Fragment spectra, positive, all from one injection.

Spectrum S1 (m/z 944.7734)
203.1792; 9.2 <C15H23+>
269.2263; 9.7 <C20H29+>
287.2370; 10.5 <C20H31O+>
337.2742; 21.5 <C21H37O3+>
623.5036; 100.0 <C41H67O4+>
625.5195; 8.1 <C41H69O4+>
647.5038; 20.7 <C43H67O4+>
927.7452; 31.5 <C61H99O6+ (NH3 lost)>
941.7729; 5.3
944.7711; 87.8 <C61H102NO6+ (precursor)>
ID: [M+NH4]+ of TG 58:10, C61H98O6 (rule-based lipid annotation). Eluted at 10.0 min.

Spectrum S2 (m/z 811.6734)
124.9983; 1.3 <C4HN2O3+>
184.0740; 22.1 <C5H15NO4P+>
185.0771; 3.6
509.4558; 3.8
533.4556; 1.4
561.4888; 2.5
617.1826; 1.3
809.0220; 1.3
809.0721; 1.3
811.6785; 100.0 <C47H92N2O6P+ (precursor)>
ID: Lipid: SM 42:3;O2 (C47H91N2O6P, [M+H]+). Eluted at 10.0 min.

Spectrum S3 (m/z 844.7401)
545.4581; 11.1 <C35H61O4+>
547.4741; 75.4 <C35H63O4+>
549.4893; 14.4 <C35H65O4+>
571.4744; 15.5 <C37H63O4+>
573.4892; 11.0 <C37H65O4+>
575.5035; 13.9 <C37H67O4+>
599.5053; 47.1 <C39H67O4+>
601.5203; 7.8 <C39H69O4+>
827.7155; 26.8 <C53H95O6+ (NH3 lost)>
844.7415; 100.0 <C53H98NO6+ (precursor)>
ID: Level 3: TG 50:4 | C53H94O6 | [M+NH4]+. Eluted at 10.0 min.

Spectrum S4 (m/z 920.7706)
337.2749; 5.2 <C21H37O3+>
339.2906; 7.5 <C21H39O3+>
573.4882; 5.5 <C37H65O4+>
599.5049; 66.7 <C39H67O4+>
601.5191; 6.7 <C39H69O4+>
621.4894; 11.1 <C41H65O4+>
623.5049; 22.1 <C41H67O4+>
625.5203; 21.9 <C41H69O4+>
903.7465; 24.7 <C59H99O6+ (NH3 lost)>
920.7725; 100.0 <C59H102NO6+ (precursor)>
ID: Lipid: TG 56:8 (C59H98O6, [M+NH4]+). Eluted at 10.1 min.

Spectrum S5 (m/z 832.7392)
533.4596; 4.7 <C34H61O4+>
535.4724; 16.0 <C34H63O4+>
537.4891; 8.8 <C34H65O4+>
547.4703; 3.8 <C35H63O4+>
559.4742; 14.3 <C36H63O4+>
561.4869; 8.1 <C36H65O4+>
573.4897; 9.1 <C37H65O4+>
575.5042; 23.3 <C37H67O4+>
815.7141; 4.0 <C52H95O6+ (NH3 lost)>
832.7409; 100.0 <C52H98NO6+ (precursor)>
ID: Level 3: TG 49:3 | C52H94O6 | [M+NH4]+. Eluted at 10.1 min.

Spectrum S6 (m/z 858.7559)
559.4730; 6.6 <C36H63O4+>
561.4884; 43.1 <C36H65O4+>
563.5033; 6.4 <C36H67O4+>
573.4872; 1.6
575.5040; 1.9 <C37H67O4+>
585.4875; 2.6 <C38H65O4+>
599.5046; 26.4 <C39H67O4+>
601.5184; 8.1 <C39H69O4+>
841.7285; 12.5 <C54H97O6+ (NH3 lost)>
858.7561; 100.0 <C54H100NO6+ (precursor)>
ID: Level 3: TG 51:4 | C54H96O6 | [M+NH4]+. Eluted at 10.1 min.

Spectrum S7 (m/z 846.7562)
547.4734; 34.3 <C35H63O4+>
549.4888; 56.8 <C35H65O4+>
551.5037; 9.8 <C35H67O4+>
573.4897; 49.1 <C37H65O4+>
575.5046; 38.8 <C37H67O4+>
577.5178; 4.6 <C37H69O4+>
601.5207; 34.1 <C39H69O4+>
603.5363; 2.5 <C39H71O4+>
829.7295; 10.4 <C53H97O6+ (NH3 lost)>
846.7565; 100.0 <C53H100NO6+ (precursor)>
ID: Level 3: TG 50:3 | C53H96O6 | [M+NH4]+. Eluted at 10.2 min.

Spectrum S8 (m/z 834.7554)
535.4747; 6.2 <C34H63O4+>
537.4901; 44.4 <C34H65O4+>
547.4739; 4.6 <C35H63O4+>
549.4913; 2.6 <C35H65O4+>
561.4897; 40.3 <C36H65O4+>
563.5057; 4.7 <C36H67O4+>
575.5056; 38.5 <C37H67O4+>
577.5204; 6.1 <C37H69O4+>
589.5178; 4.9 <C38H69O4+>
834.7593; 100.0 <C52H100NO6+ (precursor)>
ID: triacylglycerol; TG 49:2; C52H96O6; [M+NH4]+. Eluted at 10.3 min.

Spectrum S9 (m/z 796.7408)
495.4418; 13.0 <C31H59O4+>
523.4733; 100.0 <C33H63O4+>
551.5040; 48.4 <C35H67O4+>
579.5358; 9.6 <C37H71O4+>
796.7402; 93.2 <C49H98NO6+ (precursor)>
ID: [M+NH4]+ of TG 46:0, C49H94O6 (rule-based lipid annotation). Eluted at 10.3 min.

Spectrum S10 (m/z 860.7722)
561.4879; 28.4 <C36H65O4+>
563.5037; 36.0 <C36H67O4+>
573.4884; 3.7 <C37H65O4+>
575.5034; 12.0 <C37H67O4+>
587.5039; 13.2 <C38H67O4+>
589.5180; 3.4 <C38H69O4+>
601.5198; 28.6 <C39H69O4+>
603.5352; 4.7 <C39H71O4+>
843.7449; 6.1 <C54H99O6+ (NH3 lost)>
860.7723; 100.0 <C54H102NO6+ (precursor)>
ID: [M+NH4]+ of TG 51:3, C54H98O6 (rule-based lipid annotation). Only the total of carbons and double bonds is known. Eluted at 10.3 min.

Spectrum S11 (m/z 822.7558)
521.4566; 6.2 <C33H61O4+>
523.4730; 41.2 <C33H63O4+>
549.4886; 71.6 <C35H65O4+>
551.5035; 18.4 <C35H67O4+>
577.5200; 40.4 <C37H69O4+>
605.5490; 4.5 <C39H73O4+>
822.7565; 100.0 <C51H100NO6+ (precursor)>
ID: [M+NH4]+ of TG 48:1, C51H96O6 (rule-based lipid annotation). Eluted at 10.4 min.

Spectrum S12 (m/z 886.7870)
565.5201; 3.2 <C36H69O4+>
587.5007; 8.1 <C38H67O4+>
589.5195; 36.1 <C38H69O4+>
591.5358; 4.8 <C38H71O4+>
599.5028; 19.8 <C39H67O4+>
601.5225; 7.3 <C39H69O4+>
613.5211; 2.6 <C40H69O4+>
868.8541; 3.2
869.7599; 10.6 <C56H101O6+ (NH3 lost)>
886.7880; 100.0 <C56H104NO6+ (precursor)>
ID: Level 3: TG 53:4 | C56H100O6 | [M+NH4]+. Eluted at 10.4 min.

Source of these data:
Source given for the study: Homo sapiens/Rattus norvegicus
Sample metadata: method: QTOF positive mode
Study: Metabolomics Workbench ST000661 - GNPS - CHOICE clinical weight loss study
